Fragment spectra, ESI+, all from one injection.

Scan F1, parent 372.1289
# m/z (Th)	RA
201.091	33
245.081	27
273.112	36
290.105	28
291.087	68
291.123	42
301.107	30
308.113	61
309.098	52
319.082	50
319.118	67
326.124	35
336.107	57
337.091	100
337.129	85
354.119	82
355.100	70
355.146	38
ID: Composition C16H22NO9+; not identified further. tR 162 s.
Peaks: 201.091 = C13H13O2+; 245.081 = C14H13O4+; 291.087 = C15H15O6+ loss of CH7NO3; 308.113 = C15H18NO6+ loss of CH2O2 + H2O; 309.098 = C15H17O7+ loss of CH5NO2; 319.082 = C16H15O7+ loss of 2 H2O + NH3; 326.124 = C15H20NO7+ loss of CH2O2; 336.107 = C16H18NO7+ loss of 2 H2O; 337.091 = C16H17O8+ loss of H2O + NH3; 354.119 = C16H20NO8+ loss of H2O

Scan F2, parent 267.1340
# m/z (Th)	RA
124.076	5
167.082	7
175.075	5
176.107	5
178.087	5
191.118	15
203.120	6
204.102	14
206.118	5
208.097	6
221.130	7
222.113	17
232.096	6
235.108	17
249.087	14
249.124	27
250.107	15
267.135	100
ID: C13H19N2O4+; most likely C13H18N2O4 as [M+H]+. No structure assigned. tR 160 s.
Peaks: 124.076 = C7H10NO+; 167.082 = C8H11N2O2+; 175.075 = C11H11O2+ loss of C2H8N2O2; 176.107 = C11H14NO+ loss of C2H5NO3; 178.087 = C10H12NO2+ loss of C3H7NO2; 191.118 = C11H15N2O+ loss of C2H4O3; 204.102 = C12H14NO2+ loss of CH5NO2; 206.118 = C12H16NO2+ loss of CH3NO2; 208.097 = C11H14NO3+ loss of C2H5NO; 222.113 = C12H16NO3+ loss of CH3NO; 232.096 = C13H14NO3+ loss of H2O + NH3; 235.108 = C12H15N2O3+ loss of CH4O; 249.124 = C13H17N2O3+ loss of H2O; 250.107 = C13H16NO4+ loss of NH3; 267.135 = C13H19N2O4+ precursor

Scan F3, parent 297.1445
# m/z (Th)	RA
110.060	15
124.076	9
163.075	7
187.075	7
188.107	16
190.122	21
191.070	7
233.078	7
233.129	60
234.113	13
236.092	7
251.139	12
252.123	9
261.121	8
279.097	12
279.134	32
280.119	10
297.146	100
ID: Composition C14H21N2O5+; not identified further. tR 163 s.
Peaks: 110.060 = C6H8NO+; 124.076 = C7H10NO+; 163.075 = C10H11O2+; 187.075 = C12H11O2+; 188.107 = C12H14NO+; 190.122 = C12H16NO+; 191.070 = C11H11O3+; 233.129 = C13H17N2O2+ loss of CH2O2 + H2O; 234.113 = C13H16NO3+ loss of CH5NO2; 236.092 = C12H14NO4+ loss of C2H7NO; 251.139 = C13H19N2O3+ loss of CH2O2; 252.123 = C13H18NO4+ loss of CH3NO; 279.134 = C14H19N2O4+ loss of H2O; 280.119 = C14H18NO5+ loss of NH3; 297.146 = C14H21N2O5+ precursor

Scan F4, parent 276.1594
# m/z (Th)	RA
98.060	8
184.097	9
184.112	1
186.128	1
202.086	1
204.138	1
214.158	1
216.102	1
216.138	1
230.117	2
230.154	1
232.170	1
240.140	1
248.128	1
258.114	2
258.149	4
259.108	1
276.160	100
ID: C16H22NO3+; most likely C16H21NO3 as [M+H]+. No structure assigned. tR 160 s.
Peaks: 98.060 = C5H8NO+; 184.097 = C9H14NO3+ loss of C7H8; 184.112 = C13H14N+ loss of C3H8O3; 186.128 = C13H16N+ loss of C3H6O3; 202.086 = C12H12NO2+ loss of C4H10O; 204.138 = C13H18NO+ loss of C3H4O2; 214.158 = C15H20N+ loss of CH2O3; 216.102 = C13H14NO2+ loss of C3H8O; 216.138 = C14H18NO+ loss of C2H4O2; 230.117 = C14H16NO2+ loss of C2H6O; 230.154 = C15H20NO+ loss of CH2O2; 232.170 = C15H22NO+ loss of CO2; 248.128 = C14H18NO3+ loss of C2H4; 258.149 = C16H20NO2+ loss of H2O; 276.160 = C16H22NO3+ precursor

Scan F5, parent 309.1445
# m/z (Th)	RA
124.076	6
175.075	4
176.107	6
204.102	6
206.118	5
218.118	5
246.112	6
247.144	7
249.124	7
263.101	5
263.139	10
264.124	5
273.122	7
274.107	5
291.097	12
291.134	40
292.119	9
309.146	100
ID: Composition C15H21N2O5+; not identified further. tR 163 s.
Peaks: 124.076 = C7H10NO+; 175.075 = C11H11O2+; 176.107 = C11H14NO+; 204.102 = C12H14NO2+; 206.118 = C12H16NO2+; 218.118 = C13H16NO2+ loss of C2H5NO3; 246.112 = C14H16NO3+ loss of CH5NO2; 247.144 = C14H19N2O2+ loss of CH2O3; 249.124 = C13H17N2O3+ loss of C2H4O2; 263.139 = C14H19N2O3+ loss of CH2O2; 264.124 = C14H18NO4+ loss of CH3NO; 274.107 = C15H16NO4+ loss of H2O + NH3; 291.134 = C15H19N2O4+ loss of H2O; 292.119 = C15H18NO5+ loss of NH3; 309.146 = C15H21N2O5+ precursor

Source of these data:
Source given for the study: environmental samples
MS platform: Q Exactive
Sample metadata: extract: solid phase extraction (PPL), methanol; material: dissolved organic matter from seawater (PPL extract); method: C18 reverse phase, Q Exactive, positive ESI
Project: Lab ETNP 2017 and 2018
Tags: DOM, marine metabolomes
